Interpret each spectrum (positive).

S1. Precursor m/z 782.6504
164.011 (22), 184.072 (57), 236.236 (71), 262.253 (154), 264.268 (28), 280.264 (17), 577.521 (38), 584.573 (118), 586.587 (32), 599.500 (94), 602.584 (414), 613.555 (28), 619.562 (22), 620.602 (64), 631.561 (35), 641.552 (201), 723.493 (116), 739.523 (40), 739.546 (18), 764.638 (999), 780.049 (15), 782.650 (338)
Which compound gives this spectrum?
Ion C46H88NO8+, likely [M+H]+ of C46H87NO8; structure open. Class: Sphingolipids. Retention 7.5 min.
Peaks:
  782.650 = C46H88NO8+ (precursor)
  764.638 = C46H86NO7+ (loss of H2O)
  602.584 = C40H76NO2+ (loss of C6H12O6)
  262.253 = C18H32N+
  236.236 = C16H30N+

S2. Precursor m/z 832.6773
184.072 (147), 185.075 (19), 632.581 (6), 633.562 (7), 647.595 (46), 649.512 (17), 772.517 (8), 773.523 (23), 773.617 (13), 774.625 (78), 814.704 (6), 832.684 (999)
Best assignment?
Fragments are those of a phosphatidylcholine. Mass fits PC 39:0, C47H94NO8P, as [M+H]+. Retention 7.4 min.
Peaks:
  832.684 = C47H95NO8P+ (precursor)
  647.595 = C42H79O4+ (loss of C5H16NO4P)
  184.072 = C5H15NO4P+

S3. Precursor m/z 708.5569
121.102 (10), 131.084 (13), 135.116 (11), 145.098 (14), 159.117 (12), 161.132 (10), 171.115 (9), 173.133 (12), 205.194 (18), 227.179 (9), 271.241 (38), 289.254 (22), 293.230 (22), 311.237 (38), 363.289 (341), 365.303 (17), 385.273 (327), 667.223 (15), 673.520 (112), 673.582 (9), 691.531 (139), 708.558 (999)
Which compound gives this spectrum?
[M+NH4]+ of DG 20:3_22:6, C45H70O5 (rule-based lipid annotation). Retention 7.5 min.
Peaks:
  708.558 = C45H74NO5+ (precursor)
  691.531 = C45H71O5+ (loss of NH3)
  673.520 = C45H69O4+ (loss of H2O + NH3)
  385.273 = C25H37O3+
  365.303 = C23H41O3+
  363.289 = C23H39O3+
  311.237 = C22H31O+
  289.254 = C20H33O+
  271.241 = C20H31+

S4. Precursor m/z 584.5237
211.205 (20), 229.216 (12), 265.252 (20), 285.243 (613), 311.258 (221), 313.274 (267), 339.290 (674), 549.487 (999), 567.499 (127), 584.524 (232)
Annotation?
[M+NH4]+ of DG 32:1, C35H66O5 (rule-based lipid annotation). Retention 7.4 min.
Peaks:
  584.524 = C35H70NO5+ (precursor)
  567.499 = C35H67O5+ (loss of NH3)
  549.487 = C35H65O4+ (loss of H2O + NH3)
  339.290 = C21H39O3+
  313.274 = C19H37O3+
  311.258 = C19H35O3+
  285.243 = C17H33O3+

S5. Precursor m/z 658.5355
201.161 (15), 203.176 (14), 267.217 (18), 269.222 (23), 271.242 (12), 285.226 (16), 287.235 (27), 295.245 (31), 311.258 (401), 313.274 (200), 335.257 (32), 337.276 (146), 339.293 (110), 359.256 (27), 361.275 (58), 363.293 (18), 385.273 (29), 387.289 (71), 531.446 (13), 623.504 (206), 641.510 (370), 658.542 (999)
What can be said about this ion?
The ion is C41H72NO5+. Class: Glycerolipids. Retention 7.3 min.
Peaks:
  658.542 = C41H72NO5+ (precursor)
  623.504 = C41H67O4+ (loss of H2O + NH3)
  387.289 = C25H39O3+
  385.273 = C25H37O3+
  361.275 = C23H37O3+
  359.256 = C23H35O3+
  339.293 = C24H37N+•
  337.276 = C24H35N+•
  335.257 = C21H35O3+
  313.274 = C19H37O3+
  311.258 = C19H35O3+
  287.235 = C20H31O+

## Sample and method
This injection: method: positive mode QTOF lipidomics; run type: pooled QC
Data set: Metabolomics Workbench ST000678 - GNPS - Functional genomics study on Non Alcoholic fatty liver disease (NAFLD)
